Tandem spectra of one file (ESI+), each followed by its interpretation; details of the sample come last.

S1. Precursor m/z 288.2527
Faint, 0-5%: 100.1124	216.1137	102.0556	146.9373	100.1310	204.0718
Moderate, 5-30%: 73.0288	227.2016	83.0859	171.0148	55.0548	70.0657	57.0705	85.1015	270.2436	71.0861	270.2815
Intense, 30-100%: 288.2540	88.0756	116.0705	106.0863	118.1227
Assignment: Ion C16H34NO3+, likely [M+H]+ of C16H33NO3; structure open. Estimated probability 0.81. RT 142 s.
Peak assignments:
- 288.2540: C16H34NO3+ precursor
- 270.2436: C16H32NO2+
- 118.1227: C6H16NO+
- 116.0705: C5H10NO2+
- 106.0863: C4H12NO2+
- 102.0556: C4H8NO2+
- 100.1124: C6H14N+
- 88.0756: C4H10NO+
- 85.1015: C6H13+
- 83.0859: C6H11+
- 73.0288: C3H5O2+
- 71.0861: C5H11+
- 70.0657: C4H8N+
- 57.0705: C4H9+
- 55.0548: C4H7+

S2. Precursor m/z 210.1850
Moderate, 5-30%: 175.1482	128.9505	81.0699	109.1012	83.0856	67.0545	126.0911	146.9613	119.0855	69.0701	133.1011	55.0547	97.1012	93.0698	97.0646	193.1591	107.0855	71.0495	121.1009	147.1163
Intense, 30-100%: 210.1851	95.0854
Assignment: Composition C13H24NO+; not identified further. Estimated probability 0.96. RT 137 s.
Peak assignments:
- 210.1851: C13H24NO+ precursor
- 193.1591: C13H21O+
- 175.1482: C13H19+
- 147.1163: C11H15+
- 133.1011: C10H13+
- 126.0911: C7H12NO+
- 121.1009: C9H13+
- 109.1012: C8H13+
- 107.0855: C8H11+
- 97.1012: C7H13+
- 97.0646: C6H9O+
- 95.0854: C7H11+
- 93.0698: C7H9+
- 83.0856: C6H11+
- 81.0699: C6H9+
- 71.0495: C4H7O+
- 69.0701: C5H9+
- 67.0545: C5H7+
- 55.0547: C4H7+

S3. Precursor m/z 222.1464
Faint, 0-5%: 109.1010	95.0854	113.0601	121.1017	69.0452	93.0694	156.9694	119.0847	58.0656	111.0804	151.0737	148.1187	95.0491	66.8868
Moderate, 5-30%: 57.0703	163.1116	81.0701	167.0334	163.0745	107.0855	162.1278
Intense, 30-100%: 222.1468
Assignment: Composition C11H21NNaO2+; not identified further. This ion alone may not settle the call. Estimated probability 0.93. RT 130 s.
Peak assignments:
- 222.1468: C11H21NNaO2+ precursor
- 163.1116: C11H15O+
- 162.1278: C11H16N+
- 151.0737: C7H12NaO2+
- 121.1017: C9H13+
- 119.0847: C9H11+
- 113.0601: C6H9O2+
- 111.0804: C7H11O+
- 109.1010: C8H13+
- 107.0855: C8H11+
- 95.0854: C7H11+
- 95.0491: C6H7O+
- 93.0694: C7H9+
- 81.0701: C6H9+
- 58.0656: C3H8N+
- 57.0703: C4H9+

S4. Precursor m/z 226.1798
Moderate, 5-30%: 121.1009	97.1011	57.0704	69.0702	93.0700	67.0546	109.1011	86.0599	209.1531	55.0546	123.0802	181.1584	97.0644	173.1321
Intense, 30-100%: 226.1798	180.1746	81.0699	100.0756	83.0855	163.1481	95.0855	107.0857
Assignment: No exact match. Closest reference: FA 13:1;O2 ([M+H-H2O]+ 227.1642), shifted by -0.9840 (+HN -O). (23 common, 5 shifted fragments) That gives C13H24NO2+. Reads as O replaced by NH (such as acid to amide). The link is tentative. RT 134 s.
Peak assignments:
- 226.1798: C13H24NO2+ precursor
- 181.1584: C12H21O+
- 180.1746: C12H22N+
- 163.1481: C12H19+
- 121.1009: C9H13+
- 109.1011: C8H13+
- 107.0857: C8H11+
- 100.0756: C5H10NO+
- 97.1011: C7H13+
- 97.0644: C6H9O+
- 95.0855: C7H11+
- 93.0700: C7H9+
- 83.0855: C6H11+
- 81.0699: C6H9+
- 69.0702: C5H9+
- 67.0546: C5H7+
- 57.0704: C4H9+
- 55.0546: C4H7+

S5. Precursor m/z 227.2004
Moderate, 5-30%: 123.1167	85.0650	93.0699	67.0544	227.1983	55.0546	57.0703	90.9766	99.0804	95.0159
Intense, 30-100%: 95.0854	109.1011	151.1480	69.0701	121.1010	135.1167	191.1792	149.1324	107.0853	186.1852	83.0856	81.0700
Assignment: Ion C14H27O2+, likely [M+H]+ of C14H26O2; structure open. Estimated probability 0.95. RT 147 s.
Peak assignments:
- 227.1983: C14H27O2+ precursor
- 191.1792: C14H23+
- 151.1480: C11H19+
- 149.1324: C11H17+
- 123.1167: C9H15+
- 121.1010: C9H13+
- 109.1011: C8H13+
- 107.0853: C8H11+
- 99.0804: C6H11O+
- 95.0854: C7H11+
- 93.0699: C7H9+
- 85.0650: C5H9O+
- 83.0856: C6H11+
- 81.0700: C6H9+
- 69.0701: C5H9+
- 67.0544: C5H7+
- 57.0703: C4H9+
- 55.0546: C4H7+

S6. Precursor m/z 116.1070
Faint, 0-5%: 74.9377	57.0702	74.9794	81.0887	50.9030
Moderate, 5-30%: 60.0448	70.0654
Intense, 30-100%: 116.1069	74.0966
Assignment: Composition C6H14NO+; not identified further. Likely class: Carboxylic acids and derivatives. Estimated probability 1.00. RT 197 s.
Peak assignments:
- 116.1069: C6H14NO+ precursor
- 74.0966: C4H12N+
- 70.0654: C4H8N+
- 60.0448: C2H6NO+

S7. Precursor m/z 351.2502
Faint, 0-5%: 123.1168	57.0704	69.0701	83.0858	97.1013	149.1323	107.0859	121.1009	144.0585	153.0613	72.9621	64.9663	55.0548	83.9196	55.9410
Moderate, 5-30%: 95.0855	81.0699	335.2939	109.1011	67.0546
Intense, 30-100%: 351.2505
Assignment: Composition C19H36NaO4+; not identified further. This ion alone may not settle the call. Estimated probability 0.92. RT 163 s.
Peak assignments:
- 351.2505: C19H36NaO4+ precursor
- 149.1323: C11H17+
- 123.1168: C9H15+
- 121.1009: C9H13+
- 109.1011: C8H13+
- 107.0859: C8H11+
- 97.1013: C7H13+
- 95.0855: C7H11+
- 83.0858: C6H11+
- 81.0699: C6H9+
- 69.0701: C5H9+
- 67.0546: C5H7+
- 57.0704: C4H9+
- 55.0548: C4H7+

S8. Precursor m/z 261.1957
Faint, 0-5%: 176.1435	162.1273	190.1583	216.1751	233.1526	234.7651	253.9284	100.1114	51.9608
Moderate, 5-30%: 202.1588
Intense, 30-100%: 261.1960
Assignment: Composition C16H25N2O+; not identified further. Estimated probability 0.98. RT 165 s.
Peak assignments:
- 261.1960: C16H25N2O+ precursor
- 216.1751: C15H22N+
- 202.1588: C14H20N+
- 190.1583: C13H20N+
- 176.1435: C12H18N+
- 162.1273: C11H16N+
- 100.1114: C6H14N+

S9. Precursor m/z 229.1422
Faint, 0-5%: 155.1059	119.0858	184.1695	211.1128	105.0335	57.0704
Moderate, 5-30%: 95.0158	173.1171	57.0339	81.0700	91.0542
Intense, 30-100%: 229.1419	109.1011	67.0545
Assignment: Ion C12H21O4+, likely [M+H]+ of C12H20O4; structure open. Estimated probability 0.96. RT 124 s.
Peak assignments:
- 229.1419: C12H21O4+ precursor
- 173.1171: C9H17O3+
- 155.1059: C9H15O2+
- 119.0858: C9H11+
- 109.1011: C8H13+
- 105.0335: C7H5O+
- 91.0542: C7H7+
- 81.0700: C6H9+
- 67.0545: C5H7+
- 57.0704: C4H9+
- 57.0339: C3H5O+

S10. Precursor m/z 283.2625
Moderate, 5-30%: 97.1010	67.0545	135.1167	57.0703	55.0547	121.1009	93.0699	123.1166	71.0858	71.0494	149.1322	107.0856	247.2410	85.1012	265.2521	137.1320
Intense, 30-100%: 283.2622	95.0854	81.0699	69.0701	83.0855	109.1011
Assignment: Ion C18H35O2+, likely [M+H]+ of C18H34O2; structure open. Estimated probability 0.82. RT 157 s.
Peak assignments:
- 283.2622: C18H35O2+ precursor
- 265.2521: C18H33O+
- 247.2410: C18H31+
- 149.1322: C11H17+
- 137.1320: C10H17+
- 135.1167: C10H15+
- 123.1166: C9H15+
- 121.1009: C9H13+
- 109.1011: C8H13+
- 107.0856: C8H11+
- 97.1010: C7H13+
- 95.0854: C7H11+
- 93.0699: C7H9+
- 85.1012: C6H13+
- 83.0855: C6H11+
- 81.0699: C6H9+
- 71.0858: C5H11+
- 71.0494: C4H7O+
- 69.0701: C5H9+
- 67.0545: C5H7+
- 57.0703: C4H9+
- 55.0547: C4H7+

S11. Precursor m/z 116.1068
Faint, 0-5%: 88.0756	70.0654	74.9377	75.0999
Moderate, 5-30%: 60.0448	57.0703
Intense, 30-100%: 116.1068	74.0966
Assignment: Composition C6H14NO+; not identified further. Estimated probability 1.00. RT 162 s.
Peak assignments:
- 116.1068: C6H14NO+ precursor
- 74.0966: C4H12N+
- 60.0448: C2H6NO+
- 57.0703: C4H9+

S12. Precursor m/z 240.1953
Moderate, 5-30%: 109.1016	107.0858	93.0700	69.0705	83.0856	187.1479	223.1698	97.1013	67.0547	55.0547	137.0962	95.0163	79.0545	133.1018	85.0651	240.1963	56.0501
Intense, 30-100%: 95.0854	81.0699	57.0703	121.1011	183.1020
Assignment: Composition C14H26NO2+; not identified further. Estimated probability 0.99. RT 140 s.
Peak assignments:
- 240.1963: C14H26NO2+ precursor
- 223.1698: C14H23O2+
- 187.1479: C14H19+
- 137.0962: C9H13O+
- 121.1011: C9H13+
- 109.1016: C8H13+
- 107.0858: C8H11+
- 97.1013: C7H13+
- 95.0854: C7H11+
- 93.0700: C7H9+
- 85.0651: C5H9O+
- 83.0856: C6H11+
- 81.0699: C6H9+
- 79.0545: C6H7+
- 69.0705: C5H9+
- 67.0547: C5H7+
- 57.0703: C4H9+
- 55.0547: C4H7+

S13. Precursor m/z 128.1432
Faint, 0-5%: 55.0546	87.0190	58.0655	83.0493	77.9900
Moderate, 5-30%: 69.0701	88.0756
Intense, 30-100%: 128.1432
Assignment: Composition C8H18N+; not identified further. Estimated probability 0.97. RT 165 s.
Peak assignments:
- 128.1432: C8H18N+ precursor
- 69.0701: C5H9+
- 58.0655: C3H8N+
- 55.0546: C4H7+

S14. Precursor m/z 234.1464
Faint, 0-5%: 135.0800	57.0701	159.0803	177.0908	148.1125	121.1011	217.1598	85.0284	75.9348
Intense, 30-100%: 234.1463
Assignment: Composition C12H21NNaO2+; not identified further. This ion alone may not settle the call. Estimated probability 0.98. RT 132 s.
Peak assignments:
- 234.1463: C12H21NNaO2+ precursor
- 148.1125: C10H14N+
- 135.0800: C9H11O+
- 121.1011: C9H13+
- 85.0284: C4H5O2+
- 57.0701: C4H9+

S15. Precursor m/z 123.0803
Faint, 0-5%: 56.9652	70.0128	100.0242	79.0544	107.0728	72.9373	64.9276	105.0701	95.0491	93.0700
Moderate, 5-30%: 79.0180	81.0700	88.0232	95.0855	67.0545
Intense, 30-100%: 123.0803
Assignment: Ion C8H11O+, likely [M+H]+ of C8H10O; structure open. Estimated probability 0.97. RT 128 s.
Chance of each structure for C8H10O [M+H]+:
- 4-Ethylphenol, CCc1ccc(O)cc1: 13%
- 1-Phenylethanol, CC(O)c1ccccc1: 5%
- 2-Methylbenzyl alcohol, Cc1ccccc1CO: 4%
- 2,6-Xylenol, Cc1cccc(C)c1O: 3%
- not listed: 75%
Peak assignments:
- 123.0803: C8H11O+ precursor
- 105.0701: C8H9+
- 95.0855: C7H11+
- 95.0491: C6H7O+
- 93.0700: C7H9+
- 81.0700: C6H9+
- 79.0544: C6H7+
- 79.0180: C5H3O+
- 67.0545: C5H7+

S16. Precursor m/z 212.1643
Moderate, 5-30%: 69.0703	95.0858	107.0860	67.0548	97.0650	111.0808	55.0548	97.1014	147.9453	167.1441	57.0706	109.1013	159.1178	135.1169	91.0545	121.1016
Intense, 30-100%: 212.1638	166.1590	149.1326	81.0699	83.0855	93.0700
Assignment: Composition C12H22NO2+; not identified further. Estimated probability 1.00. RT 130 s.
Peak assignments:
- 212.1638: C12H22NO2+ precursor
- 166.1590: C11H20N+
- 149.1326: C11H17+
- 135.1169: C10H15+
- 121.1016: C9H13+
- 111.0808: C7H11O+
- 109.1013: C8H13+
- 107.0860: C8H11+
- 97.1014: C7H13+
- 97.0650: C6H9O+
- 95.0858: C7H11+
- 93.0700: C7H9+
- 91.0545: C7H7+
- 83.0855: C6H11+
- 81.0699: C6H9+
- 69.0703: C5H9+
- 67.0548: C5H7+
- 57.0706: C4H9+
- 55.0548: C4H7+

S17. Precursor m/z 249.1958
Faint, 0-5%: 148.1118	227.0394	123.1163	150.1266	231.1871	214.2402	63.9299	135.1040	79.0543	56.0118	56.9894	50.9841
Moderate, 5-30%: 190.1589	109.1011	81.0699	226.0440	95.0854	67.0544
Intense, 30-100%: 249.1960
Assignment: Tentative composition C15H25N2O+. Estimated probability 0.89. RT 160 s.
Peak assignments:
- 249.1960: C15H25N2O+ precursor
- 190.1589: C13H20N+
- 150.1266: C10H16N+
- 148.1118: C10H14N+
- 123.1163: C9H15+
- 109.1011: C8H13+
- 95.0854: C7H11+
- 81.0699: C6H9+
- 79.0543: C6H7+
- 67.0544: C5H7+

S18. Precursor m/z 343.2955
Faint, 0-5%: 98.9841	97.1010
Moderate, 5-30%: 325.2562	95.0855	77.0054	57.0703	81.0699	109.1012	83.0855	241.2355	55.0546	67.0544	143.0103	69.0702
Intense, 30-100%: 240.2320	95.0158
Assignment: Composition C19H39N2O3+; not identified further. Estimated probability 1.00. RT 138 s.
Peak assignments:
- 240.2320: C15H30NO+
- 109.1012: C8H13+
- 95.0855: C7H11+
- 83.0855: C6H11+
- 81.0699: C6H9+
- 69.0702: C5H9+
- 67.0544: C5H7+
- 57.0703: C4H9+
- 55.0546: C4H7+

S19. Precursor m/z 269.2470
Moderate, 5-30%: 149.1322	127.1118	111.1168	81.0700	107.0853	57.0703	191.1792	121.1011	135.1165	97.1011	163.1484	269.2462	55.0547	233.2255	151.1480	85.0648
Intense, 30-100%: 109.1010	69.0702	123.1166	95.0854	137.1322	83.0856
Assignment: Ion C17H33O2+, likely [M+H]+ of C17H32O2; structure open. Estimated probability 0.86. RT 156 s.
Chance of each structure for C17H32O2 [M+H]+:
- CC(O)CC1C(C)(O)CCC2C(C)(C)CCCC21C: 16%
- not listed: 84%
Peak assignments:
- 269.2462: C17H33O2+ precursor
- 233.2255: C17H29+
- 191.1792: C14H23+
- 151.1480: C11H19+
- 137.1322: C10H17+
- 135.1165: C10H15+
- 127.1118: C8H15O+
- 123.1166: C9H15+
- 121.1011: C9H13+
- 111.1168: C8H15+
- 109.1010: C8H13+
- 107.0853: C8H11+
- 97.1011: C7H13+
- 95.0854: C7H11+
- 85.0648: C5H9O+
- 83.0856: C6H11+
- 81.0700: C6H9+
- 69.0702: C5H9+
- 57.0703: C4H9+
- 55.0547: C4H7+

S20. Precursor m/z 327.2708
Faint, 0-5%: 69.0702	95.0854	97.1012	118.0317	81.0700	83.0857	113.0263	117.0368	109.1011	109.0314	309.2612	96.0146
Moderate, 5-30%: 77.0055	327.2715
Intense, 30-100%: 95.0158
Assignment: Unassigned. RT 153 s.

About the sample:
Mass spectrometer: Q Exactive
Method: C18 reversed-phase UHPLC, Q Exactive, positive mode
Run type: blank
Title: SEED - Rat Cecum
Keywords: SEED, CMI, rat, cecum
Accession: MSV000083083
